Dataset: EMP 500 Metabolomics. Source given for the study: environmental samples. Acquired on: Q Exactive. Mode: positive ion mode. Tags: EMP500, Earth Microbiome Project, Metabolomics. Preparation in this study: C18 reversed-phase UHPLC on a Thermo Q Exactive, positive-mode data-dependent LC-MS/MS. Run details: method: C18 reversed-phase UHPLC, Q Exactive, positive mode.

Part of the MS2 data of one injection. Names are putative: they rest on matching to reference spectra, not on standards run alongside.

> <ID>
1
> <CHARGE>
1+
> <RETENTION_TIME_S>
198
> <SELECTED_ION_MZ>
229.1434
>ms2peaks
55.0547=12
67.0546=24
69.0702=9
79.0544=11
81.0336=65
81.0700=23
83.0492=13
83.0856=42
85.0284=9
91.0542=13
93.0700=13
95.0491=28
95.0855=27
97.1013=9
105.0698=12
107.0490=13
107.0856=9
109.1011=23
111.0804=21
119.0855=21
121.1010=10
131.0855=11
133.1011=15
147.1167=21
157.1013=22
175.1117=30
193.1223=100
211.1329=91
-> The ion is C12H21O4+.
Peak assignments: 211.1329 C12H19O3+ (loss of H2O); 193.1223 C12H17O2+ (loss of 2 H2O); 175.1117 C12H15O+ (loss of 3 H2O); 157.1013 C12H13+ (loss of H8O4); 147.1167 C11H15+ (loss of CH6O4); 133.1011 C10H13+ (loss of C2H8O4); 131.0855 C10H11+ (loss of C2H10O4); 121.1010 C9H13+; 119.0855 C9H11+; 111.0804 C7H11O+; 109.1011 C8H13+; 107.0856 C8H11+; 107.0490 C7H7O+; 105.0698 C8H9+; 97.1013 C7H13+; 95.0855 C7H11+; 95.0491 C6H7O+; 93.0700 C7H9+; 91.0542 C7H7+; 85.0284 C4H5O2+; 83.0856 C6H11+; 83.0492 C5H7O+; 81.0700 C6H9+; 81.0336 C5H5O+; 79.0544 C6H7+; 69.0702 C5H9+; 67.0546 C5H7+; 55.0547 C4H7+

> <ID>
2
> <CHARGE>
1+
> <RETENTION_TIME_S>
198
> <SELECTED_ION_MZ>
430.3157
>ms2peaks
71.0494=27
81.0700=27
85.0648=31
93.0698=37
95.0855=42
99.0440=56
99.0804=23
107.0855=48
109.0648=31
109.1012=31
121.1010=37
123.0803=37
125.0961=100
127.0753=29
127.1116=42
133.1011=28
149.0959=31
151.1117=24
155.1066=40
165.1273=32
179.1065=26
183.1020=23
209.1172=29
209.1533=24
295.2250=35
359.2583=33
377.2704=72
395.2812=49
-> The ion is C23H44NO6+.
Peak assignments: 395.2812 C23H39O5+ (loss of H2O + NH3); 377.2704 C23H37O4+ (loss of 2 H2O + NH3); 359.2583 C23H35O3+ (loss of H9NO3); 295.2250 C18H31O3+; 209.1533 C13H21O2+; 209.1172 C12H17O3+; 183.1020 C10H15O3+; 179.1065 C11H15O2+; 165.1273 C11H17O+; 155.1066 C9H15O2+; 151.1117 C10H15O+; 149.0959 C10H13O+; 133.1011 C10H13+; 127.1116 C8H15O+; 127.0753 C7H11O2+; 125.0961 C8H13O+; 123.0803 C8H11O+; 121.1010 C9H13+; 109.1012 C8H13+; 109.0648 C7H9O+; 107.0855 C8H11+; 99.0804 C6H11O+; 99.0440 C5H7O2+; 95.0855 C7H11+; 93.0698 C7H9+; 85.0648 C5H9O+; 81.0700 C6H9+; 71.0494 C4H7O+

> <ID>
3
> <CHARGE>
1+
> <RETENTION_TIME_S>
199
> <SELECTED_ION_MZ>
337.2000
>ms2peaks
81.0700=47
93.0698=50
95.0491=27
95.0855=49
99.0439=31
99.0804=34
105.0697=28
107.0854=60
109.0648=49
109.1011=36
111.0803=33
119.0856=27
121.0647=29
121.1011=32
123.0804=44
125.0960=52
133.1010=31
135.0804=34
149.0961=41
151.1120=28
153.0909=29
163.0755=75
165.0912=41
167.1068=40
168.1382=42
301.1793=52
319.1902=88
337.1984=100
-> Not annotated.

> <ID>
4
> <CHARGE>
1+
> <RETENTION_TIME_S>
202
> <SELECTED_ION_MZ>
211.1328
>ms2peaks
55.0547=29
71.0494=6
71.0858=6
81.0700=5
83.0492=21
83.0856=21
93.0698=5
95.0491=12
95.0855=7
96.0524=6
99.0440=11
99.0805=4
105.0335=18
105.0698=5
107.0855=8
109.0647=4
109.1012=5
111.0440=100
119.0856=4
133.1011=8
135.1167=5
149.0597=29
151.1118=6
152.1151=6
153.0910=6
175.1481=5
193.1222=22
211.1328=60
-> The ion is C12H19O3+.
Peak assignments: 211.1328 precursor; 193.1222 C12H17O2+ (loss of H2O); 153.0910 C9H13O2+ (loss of C3H6O); 151.1118 C10H15O+ (loss of C2H4O2); 149.0597 C9H9O2+ (loss of C3H10O); 135.1167 C10H15+ (loss of C2H4O3); 133.1011 C10H13+ (loss of C2H6O3); 111.0440 C6H7O2+; 109.1012 C8H13+; 107.0855 C8H11+; 105.0698 C8H9+; 105.0335 C7H5O+; 99.0440 C5H7O2+; 95.0855 C7H11+; 95.0491 C6H7O+; 93.0698 C7H9+; 83.0856 C6H11+; 83.0492 C5H7O+; 81.0700 C6H9+; 71.0858 C5H11+; 71.0494 C4H7O+; 55.0547 C4H7+

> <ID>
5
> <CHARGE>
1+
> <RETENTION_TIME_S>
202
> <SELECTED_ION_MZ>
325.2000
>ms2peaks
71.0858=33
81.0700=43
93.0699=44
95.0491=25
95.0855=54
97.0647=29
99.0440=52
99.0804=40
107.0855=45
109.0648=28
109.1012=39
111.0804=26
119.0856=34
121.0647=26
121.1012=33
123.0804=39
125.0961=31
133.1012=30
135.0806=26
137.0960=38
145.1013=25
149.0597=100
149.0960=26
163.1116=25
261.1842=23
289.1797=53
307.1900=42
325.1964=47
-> The ion is C18H29O5+.
Peak assignments: 307.1900 C18H27O4+ (loss of H2O); 289.1797 C18H25O3+ (loss of 2 H2O); 261.1842 C17H25O2+ (loss of CH2O2 + H2O); 163.1116 C11H15O+; 149.0960 C10H13O+; 149.0597 C9H9O2+; 145.1013 C11H13+; 137.0960 C9H13O+; 135.0806 C9H11O+; 133.1012 C10H13+; 125.0961 C8H13O+; 123.0804 C8H11O+; 121.1012 C9H13+; 121.0647 C8H9O+; 119.0856 C9H11+; 111.0804 C7H11O+; 109.1012 C8H13+; 109.0648 C7H9O+; 107.0855 C8H11+; 99.0804 C6H11O+; 99.0440 C5H7O2+; 97.0647 C6H9O+; 95.0855 C7H11+; 95.0491 C6H7O+; 93.0699 C7H9+; 81.0700 C6H9+; 71.0858 C5H11+

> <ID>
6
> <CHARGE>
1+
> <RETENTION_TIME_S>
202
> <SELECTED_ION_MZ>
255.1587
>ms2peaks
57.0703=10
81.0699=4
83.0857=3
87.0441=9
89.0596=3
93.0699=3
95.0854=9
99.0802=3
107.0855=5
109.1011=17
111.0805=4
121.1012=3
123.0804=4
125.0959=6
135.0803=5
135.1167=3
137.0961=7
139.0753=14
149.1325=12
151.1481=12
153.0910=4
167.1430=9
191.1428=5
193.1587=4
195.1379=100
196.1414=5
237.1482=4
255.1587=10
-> The ion is C14H23O4+.
Peak assignments: 255.1587 precursor; 195.1379 C12H19O2+ (loss of C2H4O2); 191.1428 C13H19O+ (loss of CH2O2 + H2O); 167.1430 C11H19O+ (loss of C3H4O3); 151.1481 C11H19+; 149.1325 C11H17+; 139.0753 C8H11O2+; 137.0961 C9H13O+; 135.0803 C9H11O+; 125.0959 C8H13O+; 111.0805 C7H11O+; 109.1011 C8H13+; 107.0855 C8H11+; 95.0854 C7H11+; 87.0441 C4H7O2+; 57.0703 C4H9+

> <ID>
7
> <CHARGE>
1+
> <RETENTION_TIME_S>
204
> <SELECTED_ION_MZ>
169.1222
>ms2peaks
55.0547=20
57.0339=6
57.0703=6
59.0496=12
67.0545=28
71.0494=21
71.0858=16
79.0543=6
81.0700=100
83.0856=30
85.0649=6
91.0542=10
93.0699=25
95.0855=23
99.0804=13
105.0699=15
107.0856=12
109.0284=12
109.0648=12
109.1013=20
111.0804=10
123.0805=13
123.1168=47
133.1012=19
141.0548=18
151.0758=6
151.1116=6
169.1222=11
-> The ion is C10H17O2+.
Peak assignments: 169.1222 precursor; 151.1116 C10H15O+ (loss of H2O); 133.1012 C10H13+ (loss of 2 H2O); 123.1168 C9H15+ (loss of CH2O2); 123.0805 C8H11O+ (loss of C2H6O); 111.0804 C7H11O+ (loss of C3H6O); 109.1013 C8H13+ (loss of C2H4O2); 109.0648 C7H9O+ (loss of C3H8O); 107.0856 C8H11+ (loss of C2H6O2); 105.0699 C8H9+ (loss of C2H8O2); 99.0804 C6H11O+ (loss of C4H6O); 95.0855 C7H11+ (loss of C3H6O2); 93.0699 C7H9+ (loss of C3H8O2); 91.0542 C7H7+ (loss of C3H10O2); 85.0649 C5H9O+ (loss of C5H8O); 83.0856 C6H11+ (loss of C4H6O2); 81.0700 C6H9+ (loss of C4H8O2); 79.0543 C6H7+ (loss of C4H10O2); 71.0858 C5H11+ (loss of C5H6O2); 71.0494 C4H7O+ (loss of C6H10O); 67.0545 C5H7+; 59.0496 C3H7O+; 57.0703 C4H9+; 57.0339 C3H5O+; 55.0547 C4H7+

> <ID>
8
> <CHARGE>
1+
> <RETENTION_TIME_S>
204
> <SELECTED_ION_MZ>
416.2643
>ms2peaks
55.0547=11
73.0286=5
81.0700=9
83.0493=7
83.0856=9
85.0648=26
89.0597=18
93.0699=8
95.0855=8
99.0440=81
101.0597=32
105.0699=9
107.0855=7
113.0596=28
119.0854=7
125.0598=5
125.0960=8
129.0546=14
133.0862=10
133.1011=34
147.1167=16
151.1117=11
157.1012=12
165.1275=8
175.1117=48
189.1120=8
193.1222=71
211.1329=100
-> C21H38NO7+; most likely C21H34O7 as [M+NH4]+. No structure assigned.
Peak assignments: 211.1329 C12H19O3+; 193.1222 C12H17O2+; 189.1120 C9H17O4+; 175.1117 C12H15O+; 165.1275 C11H17O+; 157.1012 C12H13+; 151.1117 C10H15O+; 147.1167 C11H15+; 133.1011 C10H13+; 133.0862 C6H13O3+; 129.0546 C6H9O3+; 125.0960 C8H13O+; 125.0598 C7H9O2+; 119.0854 C9H11+; 113.0596 C6H9O2+; 107.0855 C8H11+; 105.0699 C8H9+; 101.0597 C5H9O2+; 99.0440 C5H7O2+; 95.0855 C7H11+; 93.0699 C7H9+; 89.0597 C4H9O2+; 85.0648 C5H9O+; 83.0856 C6H11+; 83.0493 C5H7O+; 81.0700 C6H9+; 73.0286 C3H5O2+; 55.0547 C4H7+

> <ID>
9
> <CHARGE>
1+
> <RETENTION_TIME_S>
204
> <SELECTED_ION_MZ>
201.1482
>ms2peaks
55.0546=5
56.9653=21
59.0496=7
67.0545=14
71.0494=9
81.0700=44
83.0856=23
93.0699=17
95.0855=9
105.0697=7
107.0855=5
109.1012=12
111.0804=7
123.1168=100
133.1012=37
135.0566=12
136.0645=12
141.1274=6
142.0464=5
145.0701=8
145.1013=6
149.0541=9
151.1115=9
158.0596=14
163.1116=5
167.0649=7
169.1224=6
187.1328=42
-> C11H21O3+; most likely C11H20O3 as [M+H]+. No structure assigned.
Peak assignments: 187.1328 C10H19O3+ (loss of CH2); 169.1224 C10H17O2+ (loss of CH4O); 151.1115 C10H15O+ (loss of CH6O2); 141.1274 C9H17O+ (loss of C2H4O2); 133.1012 C10H13+ (loss of CH8O3); 123.1168 C9H15+ (loss of C2H6O3); 111.0804 C7H11O+ (loss of C4H10O2); 109.1012 C8H13+ (loss of C3H8O3); 107.0855 C8H11+ (loss of C3H10O3); 105.0697 C8H9+ (loss of C3H12O3); 95.0855 C7H11+; 93.0699 C7H9+; 83.0856 C6H11+; 81.0700 C6H9+; 71.0494 C4H7O+; 67.0545 C5H7+; 59.0496 C3H7O+; 55.0546 C4H7+

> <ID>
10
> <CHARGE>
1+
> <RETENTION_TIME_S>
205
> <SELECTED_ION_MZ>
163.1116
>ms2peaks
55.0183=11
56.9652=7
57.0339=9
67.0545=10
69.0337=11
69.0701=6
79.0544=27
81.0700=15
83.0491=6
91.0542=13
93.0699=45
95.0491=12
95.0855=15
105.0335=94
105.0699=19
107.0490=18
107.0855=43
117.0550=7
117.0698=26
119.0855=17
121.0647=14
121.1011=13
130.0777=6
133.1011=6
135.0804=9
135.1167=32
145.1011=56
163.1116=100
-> The ion is C11H15O+.
Peak assignments: 163.1116 precursor; 145.1011 C11H13+ (loss of H2O); 135.1167 C10H15+ (loss of CO); 135.0804 C9H11O+ (loss of C2H4); 133.1011 C10H13+ (loss of CH2O); 121.1011 C9H13+ (loss of C2H2O); 121.0647 C8H9O+ (loss of C3H6); 119.0855 C9H11+ (loss of C2H4O); 117.0698 C9H9+ (loss of C2H6O); 107.0855 C8H11+ (loss of C3H4O); 107.0490 C7H7O+ (loss of C4H8); 105.0699 C8H9+ (loss of C3H6O); 105.0335 C7H5O+ (loss of C4H10); 95.0855 C7H11+ (loss of C4H4O); 95.0491 C6H7O+ (loss of C5H8); 93.0699 C7H9+ (loss of C4H6O); 91.0542 C7H7+ (loss of C4H8O); 83.0491 C5H7O+ (loss of C6H8); 81.0700 C6H9+ (loss of C5H6O); 79.0544 C6H7+ (loss of C5H8O); 69.0701 C5H9+ (loss of C6H6O); 69.0337 C4H5O+ (loss of C7H10); 67.0545 C5H7+ (loss of C6H8O); 57.0339 C3H5O+; 55.0183 C3H3O+

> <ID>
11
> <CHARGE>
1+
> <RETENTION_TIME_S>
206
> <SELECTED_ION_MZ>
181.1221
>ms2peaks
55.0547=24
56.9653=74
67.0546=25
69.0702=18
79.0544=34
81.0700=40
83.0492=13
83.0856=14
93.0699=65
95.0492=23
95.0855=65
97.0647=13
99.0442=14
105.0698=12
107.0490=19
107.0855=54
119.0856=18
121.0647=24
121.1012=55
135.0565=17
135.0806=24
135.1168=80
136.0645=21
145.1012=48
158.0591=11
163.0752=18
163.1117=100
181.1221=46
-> The ion is C11H17O2+.
Peak assignments: 181.1221 precursor; 163.1117 C11H15O+ (loss of H2O); 145.1012 C11H13+ (loss of 2 H2O); 135.1168 C10H15+ (loss of CH2O2); 135.0806 C9H11O+ (loss of C2H6O); 121.1012 C9H13+ (loss of C2H4O2); 121.0647 C8H9O+ (loss of C3H8O); 119.0856 C9H11+ (loss of C2H6O2); 107.0855 C8H11+ (loss of C3H6O2); 107.0490 C7H7O+ (loss of C4H10O); 105.0698 C8H9+ (loss of C3H8O2); 99.0442 C5H7O2+ (loss of C6H10); 97.0647 C6H9O+ (loss of C5H8O); 95.0855 C7H11+ (loss of C4H6O2); 95.0492 C6H7O+ (loss of C5H10O); 93.0699 C7H9+ (loss of C4H8O2); 83.0856 C6H11+ (loss of C5H6O2); 83.0492 C5H7O+ (loss of C6H10O); 81.0700 C6H9+; 79.0544 C6H7+; 69.0702 C5H9+; 67.0546 C5H7+; 55.0547 C4H7+

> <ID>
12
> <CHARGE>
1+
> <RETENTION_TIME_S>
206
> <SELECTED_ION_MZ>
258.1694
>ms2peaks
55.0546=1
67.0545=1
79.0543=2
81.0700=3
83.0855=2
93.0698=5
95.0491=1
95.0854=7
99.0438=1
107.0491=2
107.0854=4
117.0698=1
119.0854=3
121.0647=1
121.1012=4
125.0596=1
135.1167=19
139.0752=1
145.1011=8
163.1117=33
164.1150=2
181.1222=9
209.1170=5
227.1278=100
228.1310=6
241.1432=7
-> The ion is C13H24NO4+.
Peak assignments: 241.1432 C13H21O4+ (loss of NH3); 227.1278 C12H19O4+ (loss of CH5N); 209.1170 C12H17O3+ (loss of CH7NO); 181.1222 C11H17O2+ (loss of C2H7NO2); 163.1117 C11H15O+ (loss of C2H9NO3); 145.1011 C11H13+; 135.1167 C10H15+; 121.1012 C9H13+; 107.0854 C8H11+; 95.0854 C7H11+; 93.0698 C7H9+

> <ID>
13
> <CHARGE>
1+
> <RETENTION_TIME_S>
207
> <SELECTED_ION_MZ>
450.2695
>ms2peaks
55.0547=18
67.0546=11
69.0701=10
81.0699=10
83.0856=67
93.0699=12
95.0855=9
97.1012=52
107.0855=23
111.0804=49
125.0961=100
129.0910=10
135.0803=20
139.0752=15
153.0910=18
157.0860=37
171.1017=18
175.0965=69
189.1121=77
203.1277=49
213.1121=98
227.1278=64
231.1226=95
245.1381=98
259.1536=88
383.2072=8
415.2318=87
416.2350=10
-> C21H40NO9+; most likely C21H36O9 as [M+NH4]+. No structure assigned.
Peak assignments: 415.2318 C21H35O8+ (loss of H2O + NH3); 383.2072 C20H31O7+ (loss of CH9NO2); 259.1536 C13H23O5+; 245.1381 C12H21O5+; 231.1226 C11H19O5+; 227.1278 C12H19O4+; 213.1121 C11H17O4+; 203.1277 C10H19O4+; 189.1121 C9H17O4+; 175.0965 C8H15O4+; 171.1017 C9H15O3+; 157.0860 C8H13O3+; 153.0910 C9H13O2+; 139.0752 C8H11O2+; 135.0803 C9H11O+; 129.0910 C7H13O2+; 125.0961 C8H13O+; 111.0804 C7H11O+; 107.0855 C8H11+; 97.1012 C7H13+; 95.0855 C7H11+; 93.0699 C7H9+; 83.0856 C6H11+; 81.0699 C6H9+; 69.0701 C5H9+; 67.0546 C5H7+; 55.0547 C4H7+

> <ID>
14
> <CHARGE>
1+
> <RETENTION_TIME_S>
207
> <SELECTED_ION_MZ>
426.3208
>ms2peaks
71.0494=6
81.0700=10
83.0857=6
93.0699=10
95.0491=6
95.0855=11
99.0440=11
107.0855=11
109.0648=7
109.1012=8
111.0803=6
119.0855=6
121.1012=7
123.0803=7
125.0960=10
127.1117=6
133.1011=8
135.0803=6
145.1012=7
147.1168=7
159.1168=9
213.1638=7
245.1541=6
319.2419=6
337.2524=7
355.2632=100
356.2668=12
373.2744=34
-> Tentative: cholic acid (C24H40O5, [M+NH4]+), C1C2C(C(O)CC3CC(O)CCC32C)C2CCC(C(C)CCC(=O)O)C2(C)C1O, or a close isomer.
Peak assignments: 373.2744 C24H37O3+ (loss of 2 H2O + NH3); 355.2632 C24H35O2+ (loss of H9NO3); 337.2524 C24H33O+ (loss of H11NO4); 213.1638 C16H21+; 159.1168 C12H15+; 147.1168 C11H15+; 145.1012 C11H13+; 133.1011 C10H13+; 121.1012 C9H13+; 119.0855 C9H11+; 109.1012 C8H13+; 107.0855 C8H11+; 99.0440 C5H7O2+; 95.0855 C7H11+; 93.0699 C7H9+; 81.0700 C6H9+

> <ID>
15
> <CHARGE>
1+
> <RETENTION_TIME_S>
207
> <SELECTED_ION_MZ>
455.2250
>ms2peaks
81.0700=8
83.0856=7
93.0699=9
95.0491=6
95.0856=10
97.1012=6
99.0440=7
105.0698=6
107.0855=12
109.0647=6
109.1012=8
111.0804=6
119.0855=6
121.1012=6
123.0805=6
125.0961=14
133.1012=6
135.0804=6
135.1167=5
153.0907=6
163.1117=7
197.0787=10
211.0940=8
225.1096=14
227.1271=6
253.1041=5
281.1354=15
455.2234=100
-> C21H36NaO9+; most likely C21H36O9 as [M+Na]+. No structure assigned.
Peak assignments: 455.2234 precursor; 281.1354 C13H22NaO5+; 253.1041 C11H18NaO5+; 227.1271 C12H19O4+; 225.1096 C10H18NaO4+; 211.0940 C9H16NaO4+; 197.0787 C8H14NaO4+; 163.1117 C11H15O+; 153.0907 C9H13O2+; 135.1167 C10H15+; 135.0804 C9H11O+; 133.1012 C10H13+; 125.0961 C8H13O+; 123.0805 C8H11O+; 121.1012 C9H13+; 119.0855 C9H11+; 111.0804 C7H11O+; 109.1012 C8H13+; 109.0647 C7H9O+; 107.0855 C8H11+; 105.0698 C8H9+; 99.0440 C5H7O2+; 97.1012 C7H13+; 95.0856 C7H11+; 95.0491 C6H7O+; 93.0699 C7H9+; 83.0856 C6H11+; 81.0700 C6H9+

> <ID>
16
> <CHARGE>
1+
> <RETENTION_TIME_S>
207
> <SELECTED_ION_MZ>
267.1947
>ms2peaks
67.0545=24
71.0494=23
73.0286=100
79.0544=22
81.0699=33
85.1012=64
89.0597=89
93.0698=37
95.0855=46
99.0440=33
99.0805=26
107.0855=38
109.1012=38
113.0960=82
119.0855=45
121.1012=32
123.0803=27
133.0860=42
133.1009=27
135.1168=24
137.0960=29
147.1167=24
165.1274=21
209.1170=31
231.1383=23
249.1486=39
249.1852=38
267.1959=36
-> The ion is C16H27O3+.
Peak assignments: 267.1959 precursor; 249.1852 C16H25O2+ (loss of H2O); 209.1170 C12H17O3+ (loss of C4H10); 165.1274 C11H17O+; 147.1167 C11H15+; 137.0960 C9H13O+; 135.1168 C10H15+; 133.1009 C10H13+; 123.0803 C8H11O+; 121.1012 C9H13+; 119.0855 C9H11+; 113.0960 C7H13O+; 109.1012 C8H13+; 107.0855 C8H11+; 99.0805 C6H11O+; 99.0440 C5H7O2+; 95.0855 C7H11+; 93.0698 C7H9+; 85.1012 C6H13+; 81.0699 C6H9+; 79.0544 C6H7+; 73.0286 C3H5O2+; 71.0494 C4H7O+; 67.0545 C5H7+

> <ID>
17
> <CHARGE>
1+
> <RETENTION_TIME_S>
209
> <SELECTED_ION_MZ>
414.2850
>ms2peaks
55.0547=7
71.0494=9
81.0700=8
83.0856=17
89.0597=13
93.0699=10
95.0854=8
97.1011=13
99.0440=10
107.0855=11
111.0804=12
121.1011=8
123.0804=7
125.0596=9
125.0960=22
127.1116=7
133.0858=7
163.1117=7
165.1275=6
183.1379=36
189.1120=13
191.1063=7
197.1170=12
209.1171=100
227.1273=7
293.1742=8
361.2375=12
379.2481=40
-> C22H40NO6+; most likely C22H36O6 as [M+NH4]+. No structure assigned.
Peak assignments: 379.2481 C22H35O5+ (loss of H2O + NH3); 361.2375 C22H33O4+ (loss of 2 H2O + NH3); 227.1273 C12H19O4+; 209.1171 C12H17O3+; 197.1170 C11H17O3+; 191.1063 C12H15O2+; 189.1120 C9H17O4+; 183.1379 C11H19O2+; 165.1275 C11H17O+; 163.1117 C11H15O+; 127.1116 C8H15O+; 125.0960 C8H13O+; 125.0596 C7H9O2+; 123.0804 C8H11O+; 121.1011 C9H13+; 111.0804 C7H11O+; 107.0855 C8H11+; 99.0440 C5H7O2+; 97.1011 C7H13+; 95.0854 C7H11+; 93.0699 C7H9+; 83.0856 C6H11+; 81.0700 C6H9+; 71.0494 C4H7O+; 55.0547 C4H7+

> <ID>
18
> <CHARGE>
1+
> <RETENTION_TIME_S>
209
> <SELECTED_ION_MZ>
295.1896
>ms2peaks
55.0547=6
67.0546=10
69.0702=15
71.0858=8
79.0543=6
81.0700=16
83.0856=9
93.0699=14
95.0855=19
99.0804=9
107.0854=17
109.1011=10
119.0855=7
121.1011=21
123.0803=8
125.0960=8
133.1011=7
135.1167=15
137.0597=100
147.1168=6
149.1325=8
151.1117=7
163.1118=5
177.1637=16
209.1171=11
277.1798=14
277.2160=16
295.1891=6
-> C17H27O4+; most likely C17H26O4 as [M+H]+. No structure assigned.
Peak assignments: 295.1891 precursor; 277.1798 C17H25O3+ (loss of H2O); 209.1171 C12H17O3+ (loss of C5H10O); 177.1637 C13H21+; 163.1118 C11H15O+; 151.1117 C10H15O+; 149.1325 C11H17+; 147.1168 C11H15+; 137.0597 C8H9O2+; 135.1167 C10H15+; 133.1011 C10H13+; 125.0960 C8H13O+; 123.0803 C8H11O+; 121.1011 C9H13+; 119.0855 C9H11+; 109.1011 C8H13+; 107.0854 C8H11+; 99.0804 C6H11O+; 95.0855 C7H11+; 93.0699 C7H9+; 83.0856 C6H11+; 81.0700 C6H9+; 79.0543 C6H7+; 71.0858 C5H11+; 69.0702 C5H9+; 67.0546 C5H7+; 55.0547 C4H7+

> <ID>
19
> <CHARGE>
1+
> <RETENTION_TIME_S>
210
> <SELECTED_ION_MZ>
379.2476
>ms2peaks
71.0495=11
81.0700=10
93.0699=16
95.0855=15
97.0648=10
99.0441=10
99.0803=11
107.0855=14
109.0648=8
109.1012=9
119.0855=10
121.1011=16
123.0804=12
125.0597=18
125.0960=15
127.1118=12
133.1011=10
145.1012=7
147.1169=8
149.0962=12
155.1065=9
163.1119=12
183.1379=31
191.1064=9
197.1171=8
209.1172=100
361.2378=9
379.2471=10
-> The ion is C22H35O5+.
Peak assignments: 379.2471 precursor; 361.2378 C22H33O4+ (loss of H2O); 209.1172 C12H17O3+; 197.1171 C11H17O3+; 191.1064 C12H15O2+; 183.1379 C11H19O2+; 163.1119 C11H15O+; 155.1065 C9H15O2+; 149.0962 C10H13O+; 147.1169 C11H15+; 145.1012 C11H13+; 133.1011 C10H13+; 127.1118 C8H15O+; 125.0960 C8H13O+; 125.0597 C7H9O2+; 123.0804 C8H11O+; 121.1011 C9H13+; 119.0855 C9H11+; 109.1012 C8H13+; 109.0648 C7H9O+; 107.0855 C8H11+; 99.0803 C6H11O+; 99.0441 C5H7O2+; 97.0648 C6H9O+; 95.0855 C7H11+; 93.0699 C7H9+; 81.0700 C6H9+; 71.0495 C4H7O+

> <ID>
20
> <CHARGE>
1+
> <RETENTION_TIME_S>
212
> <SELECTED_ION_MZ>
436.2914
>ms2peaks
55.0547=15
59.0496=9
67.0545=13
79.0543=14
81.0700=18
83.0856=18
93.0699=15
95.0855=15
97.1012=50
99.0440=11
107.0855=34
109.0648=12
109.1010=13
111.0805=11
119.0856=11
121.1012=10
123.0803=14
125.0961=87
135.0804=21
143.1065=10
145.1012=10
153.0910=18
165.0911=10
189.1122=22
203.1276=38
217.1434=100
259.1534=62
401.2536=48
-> C21H42NO8+; most likely C21H38O8 as [M+NH4]+. No structure assigned.
Peak assignments: 401.2536 C21H37O7+ (loss of H2O + NH3); 259.1534 C13H23O5+; 217.1434 C11H21O4+; 203.1276 C10H19O4+; 189.1122 C9H17O4+; 165.0911 C10H13O2+; 153.0910 C9H13O2+; 145.1012 C11H13+; 143.1065 C8H15O2+; 135.0804 C9H11O+; 125.0961 C8H13O+; 123.0803 C8H11O+; 121.1012 C9H13+; 119.0856 C9H11+; 111.0805 C7H11O+; 109.1010 C8H13+; 109.0648 C7H9O+; 107.0855 C8H11+; 99.0440 C5H7O2+; 97.1012 C7H13+; 95.0855 C7H11+; 93.0699 C7H9+; 83.0856 C6H11+; 81.0700 C6H9+; 79.0543 C6H7+; 67.0545 C5H7+; 59.0496 C3H7O+; 55.0547 C4H7+

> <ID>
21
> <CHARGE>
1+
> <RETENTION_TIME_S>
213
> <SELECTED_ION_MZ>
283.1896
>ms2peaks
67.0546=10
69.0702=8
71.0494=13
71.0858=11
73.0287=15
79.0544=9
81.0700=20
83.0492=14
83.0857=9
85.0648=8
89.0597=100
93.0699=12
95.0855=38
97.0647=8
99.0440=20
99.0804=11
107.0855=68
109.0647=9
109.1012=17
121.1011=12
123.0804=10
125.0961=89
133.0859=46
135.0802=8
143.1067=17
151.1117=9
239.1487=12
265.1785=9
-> C16H27O4+; most likely C16H26O4 as [M+H]+. No structure assigned.
Peak assignments: 265.1785 C16H25O3+ (loss of H2O); 151.1117 C10H15O+; 143.1067 C8H15O2+; 135.0802 C9H11O+; 125.0961 C8H13O+; 123.0804 C8H11O+; 121.1011 C9H13+; 109.1012 C8H13+; 109.0647 C7H9O+; 107.0855 C8H11+; 99.0804 C6H11O+; 99.0440 C5H7O2+; 97.0647 C6H9O+; 95.0855 C7H11+; 93.0699 C7H9+; 85.0648 C5H9O+; 83.0857 C6H11+; 83.0492 C5H7O+; 81.0700 C6H9+; 79.0544 C6H7+; 73.0287 C3H5O2+; 71.0858 C5H11+; 71.0494 C4H7O+; 69.0702 C5H9+; 67.0546 C5H7+

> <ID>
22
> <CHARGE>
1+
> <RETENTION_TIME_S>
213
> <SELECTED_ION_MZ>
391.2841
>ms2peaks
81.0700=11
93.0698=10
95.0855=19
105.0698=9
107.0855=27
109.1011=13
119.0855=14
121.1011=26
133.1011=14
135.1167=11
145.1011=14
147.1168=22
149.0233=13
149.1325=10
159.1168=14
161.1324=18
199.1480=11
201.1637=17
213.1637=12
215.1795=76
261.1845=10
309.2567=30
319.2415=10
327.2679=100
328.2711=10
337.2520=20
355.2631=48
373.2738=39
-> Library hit: 12-Ketolithocholic acid; C24H38O4; [M+H]+; CC(CCC(=O)O)C1CCC2C3CCC4CC(O)CCC4(C)C3CC(=O)C12C.
Peak assignments: 373.2738 C24H37O3+ (loss of H2O); 355.2631 C24H35O2+ (loss of 2 H2O); 337.2520 C24H33O+ (loss of 3 H2O); 327.2679 C23H35O+ (loss of CH2O2 + H2O); 319.2415 C24H31+ (loss of H8O4); 309.2567 C23H33+ (loss of CH6O4); 261.1845 C17H25O2+; 215.1795 C16H23+; 213.1637 C16H21+; 201.1637 C15H21+; 199.1480 C15H19+; 161.1324 C12H17+; 159.1168 C12H15+; 149.1325 C11H17+; 147.1168 C11H15+; 145.1011 C11H13+; 135.1167 C10H15+; 133.1011 C10H13+; 121.1011 C9H13+; 119.0855 C9H11+; 109.1011 C8H13+; 107.0855 C8H11+; 105.0698 C8H9+; 95.0855 C7H11+
